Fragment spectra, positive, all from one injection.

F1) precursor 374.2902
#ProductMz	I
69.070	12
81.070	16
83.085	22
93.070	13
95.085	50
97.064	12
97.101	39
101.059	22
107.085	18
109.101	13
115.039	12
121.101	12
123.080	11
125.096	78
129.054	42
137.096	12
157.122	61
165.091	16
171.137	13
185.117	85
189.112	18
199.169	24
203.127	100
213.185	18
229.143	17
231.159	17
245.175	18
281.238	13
Ion formula probably C20H40NO5+. Estimated probability 0.85. RT 635 s.
Peak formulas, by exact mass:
  69.070: C5H9+
  81.070: C6H9+
  83.085: C6H11+
  93.070: C7H9+
  95.085: C7H11+
  97.064: C6H9O+
  97.101: C7H13+
  101.059: C5H9O2+
  107.085: C8H11+
  109.101: C8H13+
  115.039: C5H7O3+
  121.101: C9H13+
  123.080: C8H11O+
  125.096: C8H13O+
  129.054: C6H9O3+
  137.096: C9H13O+
  157.122: C9H17O2+
  165.091: C10H13O2+
  171.137: C10H19O2+
  185.117: C10H17O3+
  189.112: C9H17O4+
  199.169: C12H23O2+
  203.127: C10H19O4+
  213.185: C13H25O2+
  229.143: C12H21O4+
  231.159: C12H23O4+
  245.175: C13H25O4+

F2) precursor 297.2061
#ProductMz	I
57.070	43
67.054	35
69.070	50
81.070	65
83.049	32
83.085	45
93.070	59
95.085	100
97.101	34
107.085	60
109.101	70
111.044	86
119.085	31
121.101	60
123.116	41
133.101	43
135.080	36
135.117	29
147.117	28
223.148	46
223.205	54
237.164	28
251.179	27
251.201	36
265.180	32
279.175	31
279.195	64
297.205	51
The ion is C17H29O4+. Estimated probability 0.96. RT 635 s.
Peak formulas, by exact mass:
  57.070: C4H9+
  67.054: C5H7+
  69.070: C5H9+
  81.070: C6H9+
  83.049: C5H7O+
  83.085: C6H11+
  93.070: C7H9+
  95.085: C7H11+
  97.101: C7H13+
  107.085: C8H11+
  109.101: C8H13+
  111.044: C6H7O2+
  119.085: C9H11+
  121.101: C9H13+
  123.116: C9H15+
  133.101: C10H13+
  135.080: C9H11O+
  135.117: C10H15+
  147.117: C11H15+
  223.205: C15H27O+ loss of C2H2O3
  251.201: C16H27O2+ loss of CH2O2
  265.180: C16H25O3+ loss of CH4O
  279.195: C17H27O3+ loss of H2O
  297.205: precursor

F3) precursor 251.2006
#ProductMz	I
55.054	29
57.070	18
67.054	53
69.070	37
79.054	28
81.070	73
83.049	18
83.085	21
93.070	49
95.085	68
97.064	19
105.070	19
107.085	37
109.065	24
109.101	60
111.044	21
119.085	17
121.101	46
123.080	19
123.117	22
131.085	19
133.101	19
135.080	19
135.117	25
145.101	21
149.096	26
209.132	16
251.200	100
The ion is C16H27O2+. Likely class: Fatty Acyls. Estimated probability 1.00. RT 636 s.
Peak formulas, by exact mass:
  55.054: C4H7+
  57.070: C4H9+
  67.054: C5H7+
  69.070: C5H9+
  79.054: C6H7+
  81.070: C6H9+
  83.049: C5H7O+
  83.085: C6H11+
  93.070: C7H9+
  95.085: C7H11+
  97.064: C6H9O+
  105.070: C8H9+
  107.085: C8H11+
  109.065: C7H9O+
  109.101: C8H13+
  111.044: C6H7O2+
  119.085: C9H11+
  121.101: C9H13+
  123.080: C8H11O+
  123.117: C9H15+
  131.085: C10H11+
  133.101: C10H13+
  135.080: C9H11O+
  135.117: C10H15+
  149.096: C10H13O+
  251.200: precursor

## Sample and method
Acquired on: Orbitrap Fusion Lumos
Sample metadata: material: algal extract mixed with marine dissolved organic matter; method: positive mode, MS2, Orbitrap Fusion Lumos
Title: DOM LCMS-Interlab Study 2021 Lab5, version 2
